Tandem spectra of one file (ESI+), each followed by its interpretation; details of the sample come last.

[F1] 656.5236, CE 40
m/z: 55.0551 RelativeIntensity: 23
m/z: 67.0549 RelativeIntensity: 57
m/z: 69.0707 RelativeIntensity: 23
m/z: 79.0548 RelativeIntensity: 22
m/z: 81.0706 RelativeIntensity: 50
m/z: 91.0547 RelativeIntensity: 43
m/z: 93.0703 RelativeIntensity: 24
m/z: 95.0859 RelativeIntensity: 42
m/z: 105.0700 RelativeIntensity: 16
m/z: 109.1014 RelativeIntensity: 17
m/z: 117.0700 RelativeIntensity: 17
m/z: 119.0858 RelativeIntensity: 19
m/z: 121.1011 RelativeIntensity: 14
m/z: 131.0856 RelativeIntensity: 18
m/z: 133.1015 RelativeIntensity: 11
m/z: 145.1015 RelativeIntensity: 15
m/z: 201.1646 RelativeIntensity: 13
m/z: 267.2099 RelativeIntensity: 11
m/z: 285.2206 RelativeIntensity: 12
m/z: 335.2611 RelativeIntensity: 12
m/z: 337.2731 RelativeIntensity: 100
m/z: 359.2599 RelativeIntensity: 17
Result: Assigned ions: 337.2731 C21H37O3+, 91.0547 C7H7+, 81.0706 C6H9+, 67.0549 C5H7+. The ion is C41H70NO5+. Class: Glycerolipids. (p = 0.96). RT = 7.7 min

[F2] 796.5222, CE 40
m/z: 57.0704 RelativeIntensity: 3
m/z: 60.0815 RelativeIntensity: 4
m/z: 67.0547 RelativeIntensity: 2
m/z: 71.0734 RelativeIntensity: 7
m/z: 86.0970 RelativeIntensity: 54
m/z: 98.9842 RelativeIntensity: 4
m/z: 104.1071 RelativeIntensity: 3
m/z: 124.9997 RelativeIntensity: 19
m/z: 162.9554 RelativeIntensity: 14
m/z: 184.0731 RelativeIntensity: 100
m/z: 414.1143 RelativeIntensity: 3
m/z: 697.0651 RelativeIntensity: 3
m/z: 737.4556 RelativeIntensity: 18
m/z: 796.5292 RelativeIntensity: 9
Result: Unknown. RT = 7.2 min

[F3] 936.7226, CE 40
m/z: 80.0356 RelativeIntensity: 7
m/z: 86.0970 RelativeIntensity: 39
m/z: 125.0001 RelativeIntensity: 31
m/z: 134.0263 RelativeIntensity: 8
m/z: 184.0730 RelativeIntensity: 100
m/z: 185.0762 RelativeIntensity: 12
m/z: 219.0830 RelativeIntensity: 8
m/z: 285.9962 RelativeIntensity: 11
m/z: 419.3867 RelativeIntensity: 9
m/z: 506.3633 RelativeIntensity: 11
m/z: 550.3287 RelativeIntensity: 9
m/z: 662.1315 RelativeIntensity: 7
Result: Not annotated. RT = 8.4 min

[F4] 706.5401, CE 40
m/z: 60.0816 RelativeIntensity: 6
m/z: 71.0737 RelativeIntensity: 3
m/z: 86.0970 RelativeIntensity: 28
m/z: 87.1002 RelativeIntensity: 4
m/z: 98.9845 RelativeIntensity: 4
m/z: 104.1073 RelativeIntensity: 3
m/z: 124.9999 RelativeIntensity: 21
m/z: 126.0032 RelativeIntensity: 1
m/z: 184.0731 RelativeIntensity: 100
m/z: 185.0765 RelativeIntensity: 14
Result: Peaks explained: 184.0731 C5H15NO4P+, 124.9999 C2H6O4P+, 86.0970 C5H12N+, 60.0816 C3H10N+. C38H77NO8P+; most likely C38H76NO8P as [M+H]+. No structure assigned. Class: Glycerophospholipids. (p = 0.98). RT = 7.0 min

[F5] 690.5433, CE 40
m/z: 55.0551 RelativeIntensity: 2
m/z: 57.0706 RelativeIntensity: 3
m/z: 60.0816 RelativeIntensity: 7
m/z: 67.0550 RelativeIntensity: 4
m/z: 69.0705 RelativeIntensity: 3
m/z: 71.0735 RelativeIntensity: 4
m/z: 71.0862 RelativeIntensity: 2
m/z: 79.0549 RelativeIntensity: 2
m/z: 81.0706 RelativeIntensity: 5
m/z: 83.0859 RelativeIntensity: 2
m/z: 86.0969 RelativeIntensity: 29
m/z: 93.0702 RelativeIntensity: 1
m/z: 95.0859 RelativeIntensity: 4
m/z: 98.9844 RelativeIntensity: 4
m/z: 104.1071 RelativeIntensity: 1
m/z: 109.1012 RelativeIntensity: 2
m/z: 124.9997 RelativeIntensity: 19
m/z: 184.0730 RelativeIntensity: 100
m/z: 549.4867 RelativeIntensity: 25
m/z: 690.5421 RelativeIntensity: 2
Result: Fragment formulas: 549.4867 C35H65O4+, 184.0730 C5H15NO4P+, 124.9997 C2H6O4P+, 86.0969 C5H12N+. [M+H]+ of PC O-30:1, C38H76NO7P. (p = 0.96). RT = 7.3 min

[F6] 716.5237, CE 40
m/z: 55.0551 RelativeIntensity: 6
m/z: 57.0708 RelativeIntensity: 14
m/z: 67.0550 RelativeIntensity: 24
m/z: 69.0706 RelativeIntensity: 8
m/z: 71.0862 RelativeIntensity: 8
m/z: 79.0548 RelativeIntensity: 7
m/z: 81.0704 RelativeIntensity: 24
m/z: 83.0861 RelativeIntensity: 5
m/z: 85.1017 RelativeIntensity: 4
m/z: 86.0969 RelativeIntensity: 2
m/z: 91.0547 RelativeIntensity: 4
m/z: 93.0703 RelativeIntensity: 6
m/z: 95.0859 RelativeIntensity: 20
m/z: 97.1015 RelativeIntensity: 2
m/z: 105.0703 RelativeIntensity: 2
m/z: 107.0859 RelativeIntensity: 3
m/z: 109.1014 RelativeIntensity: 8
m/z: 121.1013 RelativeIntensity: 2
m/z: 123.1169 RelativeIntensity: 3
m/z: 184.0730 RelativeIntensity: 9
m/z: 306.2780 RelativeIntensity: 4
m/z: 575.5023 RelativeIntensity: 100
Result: Fragments: 575.5023 C37H67O4+, 81.0704 C6H9+, 67.0550 C5H7+. The ion is C39H75NO8P+. Class: Glycerophospholipids. (p = 1.00). RT = 7.6 min

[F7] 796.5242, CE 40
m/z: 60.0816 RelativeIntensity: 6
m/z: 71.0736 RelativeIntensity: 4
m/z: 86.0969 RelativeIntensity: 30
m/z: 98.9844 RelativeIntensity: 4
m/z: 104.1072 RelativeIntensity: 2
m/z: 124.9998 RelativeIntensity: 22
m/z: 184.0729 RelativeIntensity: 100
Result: The ion is C45H76NNaO7P+. Class: Glycerophospholipids. Another ion of the same compound would help confirm this. (p = 0.92). RT = 7.8 min

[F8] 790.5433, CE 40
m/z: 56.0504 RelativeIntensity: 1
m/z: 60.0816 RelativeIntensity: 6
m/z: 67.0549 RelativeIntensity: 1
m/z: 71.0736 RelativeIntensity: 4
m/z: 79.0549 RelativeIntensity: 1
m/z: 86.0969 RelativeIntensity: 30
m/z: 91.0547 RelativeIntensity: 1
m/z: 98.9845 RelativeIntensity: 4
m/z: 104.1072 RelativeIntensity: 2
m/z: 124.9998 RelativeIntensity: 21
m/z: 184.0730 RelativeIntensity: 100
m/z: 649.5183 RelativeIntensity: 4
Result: Fragment formulas: 184.0730 C5H15NO4P+, 124.9998 C2H6O4P+, 86.0969 C5H12N+, 60.0816 C3H10N+. Best ion formula, uncertain: C45H77NO8P+. RT = 7.3 min

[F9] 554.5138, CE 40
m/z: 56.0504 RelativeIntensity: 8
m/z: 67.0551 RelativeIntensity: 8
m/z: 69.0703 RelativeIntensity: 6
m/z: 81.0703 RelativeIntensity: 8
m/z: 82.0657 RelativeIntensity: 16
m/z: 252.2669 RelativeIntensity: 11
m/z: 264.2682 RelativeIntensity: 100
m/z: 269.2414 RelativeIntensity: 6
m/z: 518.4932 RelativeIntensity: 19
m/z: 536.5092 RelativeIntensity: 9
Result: Fragment formulas: 518.4932 C34H64NO2+, 264.2682 C18H34N+, 82.0657 C5H8N+, 67.0551 C5H7+. C34H68NO4+; most likely C34H67NO4 as [M+H]+. No structure assigned. Class: Sphingolipids. (p = 0.96). RT = 7.9 min

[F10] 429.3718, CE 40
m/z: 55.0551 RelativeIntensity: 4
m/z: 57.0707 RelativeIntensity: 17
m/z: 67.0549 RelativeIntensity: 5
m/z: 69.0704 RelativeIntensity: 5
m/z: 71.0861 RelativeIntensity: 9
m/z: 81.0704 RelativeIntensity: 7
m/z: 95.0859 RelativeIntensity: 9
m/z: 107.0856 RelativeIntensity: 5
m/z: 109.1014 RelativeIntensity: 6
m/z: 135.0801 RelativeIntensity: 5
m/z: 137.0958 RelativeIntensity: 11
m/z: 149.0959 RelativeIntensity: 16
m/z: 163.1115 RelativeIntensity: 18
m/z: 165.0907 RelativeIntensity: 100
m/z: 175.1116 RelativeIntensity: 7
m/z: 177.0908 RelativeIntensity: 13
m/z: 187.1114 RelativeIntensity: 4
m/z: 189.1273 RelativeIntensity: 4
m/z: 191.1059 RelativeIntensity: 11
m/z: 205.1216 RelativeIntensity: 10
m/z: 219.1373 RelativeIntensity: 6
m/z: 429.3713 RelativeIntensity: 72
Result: Assigned ions: 165.0907 C10H13O2+, 163.1115 C11H15O+, 57.0707 C4H9+. The ion is C29H49O2+. Class: Prenol lipids. (p = 0.99). RT = 7.2 min.
Possible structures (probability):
Cc1c(C)c2c(c(C)c1O)C=CC(C)(CCCC(C)CCCC(C)CCCC(C)C)O2 as [M+H]+ 0.12
Tocopherylquinone, CC1=C(C)C(=O)C(CCC(C)(O)CCCC(C)CCCC(C)CCCC(C)C)=C(C)C1=O as [M+H-H2O]+ 0.09
Cc1c(C)c2c(c(C)c1O)CCC(C)(CCCC(C)CCCC(C)CCCC(C)(C)O)O2 as [M+H-H2O]+ 0.04
13-hydroxy-alpha-tocopherol, Cc1c(C)c2c(c(C)c1O)CCC(C)(CCCC(C)CCCC(C)CCCC(C)CO)O2 as [M+H-H2O]+ 0.03
not listed 0.72

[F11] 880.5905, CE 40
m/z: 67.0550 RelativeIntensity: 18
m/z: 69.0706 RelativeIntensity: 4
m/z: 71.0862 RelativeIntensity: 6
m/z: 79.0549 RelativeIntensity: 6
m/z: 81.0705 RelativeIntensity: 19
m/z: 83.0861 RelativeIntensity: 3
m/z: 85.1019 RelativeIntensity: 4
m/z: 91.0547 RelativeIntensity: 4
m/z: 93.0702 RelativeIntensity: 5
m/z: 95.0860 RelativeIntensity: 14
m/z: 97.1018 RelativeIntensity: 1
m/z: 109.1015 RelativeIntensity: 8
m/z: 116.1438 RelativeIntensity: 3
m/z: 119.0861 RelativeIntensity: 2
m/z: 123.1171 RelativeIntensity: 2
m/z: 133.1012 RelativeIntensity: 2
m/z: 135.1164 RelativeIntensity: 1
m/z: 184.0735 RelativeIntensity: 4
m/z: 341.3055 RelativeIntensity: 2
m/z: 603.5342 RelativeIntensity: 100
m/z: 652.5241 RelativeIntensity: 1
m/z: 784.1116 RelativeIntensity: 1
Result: Fragments: 603.5342 C39H71O4+, 95.0860 C7H11+, 81.0705 C6H9+, 67.0550 C5H7+. PI 36:2, C45H83O13P, [M+NH4]+; phosphatidylinositol by its class-specific fragments. Only the total of carbons and double bonds is known. RT = 6.9 min

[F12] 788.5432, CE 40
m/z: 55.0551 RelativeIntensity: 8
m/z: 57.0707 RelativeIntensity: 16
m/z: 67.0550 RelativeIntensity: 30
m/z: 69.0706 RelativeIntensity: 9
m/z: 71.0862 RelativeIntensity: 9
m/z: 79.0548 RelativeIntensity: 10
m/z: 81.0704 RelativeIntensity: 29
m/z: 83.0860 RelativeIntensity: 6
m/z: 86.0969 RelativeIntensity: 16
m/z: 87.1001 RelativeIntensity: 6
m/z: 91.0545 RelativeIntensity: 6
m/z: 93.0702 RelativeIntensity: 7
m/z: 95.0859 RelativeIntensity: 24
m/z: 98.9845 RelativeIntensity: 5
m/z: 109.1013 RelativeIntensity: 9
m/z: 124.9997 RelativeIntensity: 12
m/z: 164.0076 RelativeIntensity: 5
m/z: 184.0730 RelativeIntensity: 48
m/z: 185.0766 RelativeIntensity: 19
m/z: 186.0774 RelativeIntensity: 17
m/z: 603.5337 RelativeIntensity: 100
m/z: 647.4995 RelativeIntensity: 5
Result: Main product ions: 603.5337 C39H71O4+, 81.0704 C6H9+, 67.0550 C5H7+. Level 3: PS 36:2 | C42H78NO10P | [M+H]+. Only the total of carbons and double bonds is known. RT = 7.4 min

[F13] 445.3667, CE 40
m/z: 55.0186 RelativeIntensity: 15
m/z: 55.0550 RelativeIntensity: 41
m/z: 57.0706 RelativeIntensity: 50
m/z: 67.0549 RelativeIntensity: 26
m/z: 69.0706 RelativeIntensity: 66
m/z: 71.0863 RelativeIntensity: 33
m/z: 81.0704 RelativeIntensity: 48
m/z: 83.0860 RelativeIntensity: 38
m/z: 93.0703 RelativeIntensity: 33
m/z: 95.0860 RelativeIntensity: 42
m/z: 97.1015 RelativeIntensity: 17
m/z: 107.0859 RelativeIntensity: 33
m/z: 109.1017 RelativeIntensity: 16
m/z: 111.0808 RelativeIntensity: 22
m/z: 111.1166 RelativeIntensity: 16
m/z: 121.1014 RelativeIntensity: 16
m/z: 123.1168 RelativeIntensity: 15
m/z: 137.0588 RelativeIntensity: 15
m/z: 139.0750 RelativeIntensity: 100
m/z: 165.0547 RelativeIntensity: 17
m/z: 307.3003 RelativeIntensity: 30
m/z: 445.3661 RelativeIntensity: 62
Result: Fragment formulas: 139.0750 C8H11O2+, 69.0706 C5H9+. The ion is C29H49O3+. (p = 0.98). RT = 7.1 min.
Possible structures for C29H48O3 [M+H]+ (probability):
CC(=CC(=O)c1c(C)c(O)c(C)c(C)c1O)CCCC(C)CCCC(C)CCCC(C)C 0.06
CC(=CCC1=C(C)C(=O)C2(C)OC2(C)C1=O)CCCC(C)CCCC(C)CCCC(C)C 0.03
Cc1c(C)c2c(c(C=O)c1O)CCC(C)(CCCC(C)CCCC(C)CCCC(C)C)O2 0.03
Cc1cc2c(c(C)c1O)C(=O)CC(C)(CCCC(C)CCCC(C)CCCCC(C)C)O2 (in silico) 0.03
not listed 0.85

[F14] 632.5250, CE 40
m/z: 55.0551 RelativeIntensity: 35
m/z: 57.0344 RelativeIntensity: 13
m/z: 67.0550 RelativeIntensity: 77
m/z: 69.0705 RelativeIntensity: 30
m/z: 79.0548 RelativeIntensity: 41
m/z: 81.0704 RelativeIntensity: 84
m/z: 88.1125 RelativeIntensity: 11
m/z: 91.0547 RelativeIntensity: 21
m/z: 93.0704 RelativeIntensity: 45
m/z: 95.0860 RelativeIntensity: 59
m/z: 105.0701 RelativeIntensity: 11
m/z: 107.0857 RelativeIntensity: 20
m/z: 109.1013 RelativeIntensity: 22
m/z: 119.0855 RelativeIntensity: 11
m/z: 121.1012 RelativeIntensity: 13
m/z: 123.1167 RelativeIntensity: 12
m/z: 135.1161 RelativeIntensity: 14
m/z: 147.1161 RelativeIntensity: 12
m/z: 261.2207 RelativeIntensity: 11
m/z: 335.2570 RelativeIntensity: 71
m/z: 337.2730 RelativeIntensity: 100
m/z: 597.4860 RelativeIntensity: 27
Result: Fragments: 337.2730 C21H37O3+, 81.0704 C6H9+, 67.0550 C5H7+. The ion is C39H70NO5+. Class: Glycerolipids. (p = 1.00). RT = 8.1 min

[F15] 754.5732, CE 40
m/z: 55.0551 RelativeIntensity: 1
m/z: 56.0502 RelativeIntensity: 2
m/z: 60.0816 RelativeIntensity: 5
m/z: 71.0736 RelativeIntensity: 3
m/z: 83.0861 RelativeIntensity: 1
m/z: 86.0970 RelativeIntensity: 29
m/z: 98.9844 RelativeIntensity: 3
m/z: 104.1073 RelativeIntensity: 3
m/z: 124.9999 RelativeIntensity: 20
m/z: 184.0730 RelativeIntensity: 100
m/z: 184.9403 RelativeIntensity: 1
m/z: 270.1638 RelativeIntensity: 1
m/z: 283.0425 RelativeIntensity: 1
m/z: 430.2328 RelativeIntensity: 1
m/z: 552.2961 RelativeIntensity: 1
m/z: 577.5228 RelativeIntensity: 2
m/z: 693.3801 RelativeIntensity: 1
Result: Fragment formulas: 184.0730 C5H15NO4P+, 124.9999 C2H6O4P+, 86.0970 C5H12N+. Best ion formula, uncertain: C43H81NO7P+. (p = 0.66). RT = 7.0 min

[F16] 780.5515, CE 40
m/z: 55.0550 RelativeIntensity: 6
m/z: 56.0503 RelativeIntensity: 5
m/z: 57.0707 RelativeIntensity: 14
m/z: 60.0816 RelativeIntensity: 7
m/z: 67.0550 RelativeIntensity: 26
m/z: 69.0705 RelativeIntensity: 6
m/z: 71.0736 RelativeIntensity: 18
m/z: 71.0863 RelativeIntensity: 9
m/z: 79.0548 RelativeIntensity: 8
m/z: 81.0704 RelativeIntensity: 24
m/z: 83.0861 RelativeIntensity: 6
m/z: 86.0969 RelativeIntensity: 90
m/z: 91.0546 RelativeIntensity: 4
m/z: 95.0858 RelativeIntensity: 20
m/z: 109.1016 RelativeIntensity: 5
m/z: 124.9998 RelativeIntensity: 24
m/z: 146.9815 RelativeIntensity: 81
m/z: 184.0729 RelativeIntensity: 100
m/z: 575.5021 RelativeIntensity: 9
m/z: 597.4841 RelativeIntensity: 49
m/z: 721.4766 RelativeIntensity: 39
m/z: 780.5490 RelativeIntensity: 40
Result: Assigned ions: 721.4766 C39H71NaO8P+, 146.9815 C2H5NaO4P+, 86.0969 C5H12N+. The ion is C42H80NNaO8P+. Class: Glycerophospholipids. (p = 0.99). RT = 7.1 min

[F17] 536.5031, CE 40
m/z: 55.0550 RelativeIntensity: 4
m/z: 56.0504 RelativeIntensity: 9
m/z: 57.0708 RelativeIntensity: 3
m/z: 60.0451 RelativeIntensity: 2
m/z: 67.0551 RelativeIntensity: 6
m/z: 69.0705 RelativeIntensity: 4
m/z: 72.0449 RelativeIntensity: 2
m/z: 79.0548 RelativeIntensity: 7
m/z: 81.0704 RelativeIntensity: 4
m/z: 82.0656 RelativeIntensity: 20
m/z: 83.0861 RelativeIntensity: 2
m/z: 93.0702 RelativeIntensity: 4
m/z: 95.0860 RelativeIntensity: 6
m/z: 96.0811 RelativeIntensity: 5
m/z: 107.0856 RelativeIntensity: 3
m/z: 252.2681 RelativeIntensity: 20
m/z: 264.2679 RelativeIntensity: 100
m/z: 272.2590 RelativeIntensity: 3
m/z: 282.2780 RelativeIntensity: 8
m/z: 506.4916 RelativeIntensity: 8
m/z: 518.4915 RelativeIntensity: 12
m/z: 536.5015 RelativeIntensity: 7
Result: Main product ions: 264.2679 C18H34N+, 252.2681 C17H34N+, 82.0656 C5H8N+. Lipid: Cer 18:1;O2/16:1 (C34H65NO3, [M+H]+). RT = 7.9 min

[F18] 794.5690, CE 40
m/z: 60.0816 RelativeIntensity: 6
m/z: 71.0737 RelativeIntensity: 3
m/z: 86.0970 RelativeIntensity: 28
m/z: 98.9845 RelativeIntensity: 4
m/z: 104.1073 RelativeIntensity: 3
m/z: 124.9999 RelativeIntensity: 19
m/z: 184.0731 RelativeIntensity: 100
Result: The ion is C43H82NNaO8P+. Class: Glycerophospholipids. Another ion of the same compound would help confirm this. (p = 0.97). RT = 8.2 min

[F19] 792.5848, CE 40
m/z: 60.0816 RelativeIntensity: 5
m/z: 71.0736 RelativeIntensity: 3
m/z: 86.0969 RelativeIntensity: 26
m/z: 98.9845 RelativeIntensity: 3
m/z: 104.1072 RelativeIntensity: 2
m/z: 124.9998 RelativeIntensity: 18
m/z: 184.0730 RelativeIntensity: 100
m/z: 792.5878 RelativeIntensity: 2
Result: Peaks explained: 184.0730 C5H15NO4P+, 124.9998 C2H6O4P+, 86.0969 C5H12N+, 60.0816 C3H10N+. [M+H]+ of PC O-38:6, C46H82NO7P. (p = 0.90). RT = 7.6 min

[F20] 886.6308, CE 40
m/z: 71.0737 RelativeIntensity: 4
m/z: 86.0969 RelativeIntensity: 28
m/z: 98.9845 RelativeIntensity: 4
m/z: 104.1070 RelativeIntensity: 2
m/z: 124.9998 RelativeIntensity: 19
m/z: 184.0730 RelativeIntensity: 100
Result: Main product ions: 184.0730 C5H15NO4P+, 124.9998 C2H6O4P+, 86.0969 C5H12N+. Level 3: PC 44:8 | C52H88NO8P | [M+H]+. RT = 8.3 min

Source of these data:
Organism: Mus musculus
Mass spectrometer: Thermo Q Exactive Plus Orbitrap
Study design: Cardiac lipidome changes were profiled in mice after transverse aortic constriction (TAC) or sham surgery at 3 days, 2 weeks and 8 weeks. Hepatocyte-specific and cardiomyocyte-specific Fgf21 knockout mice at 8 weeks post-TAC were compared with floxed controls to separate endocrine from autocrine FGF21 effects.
Time: 2 weeks post-surgery
Genotype: Fgf21 floxed control (wild type)
Material: heart
Treatment: sham surgery (control)
Method: positive ion mode, reversed phase C18
Dataset: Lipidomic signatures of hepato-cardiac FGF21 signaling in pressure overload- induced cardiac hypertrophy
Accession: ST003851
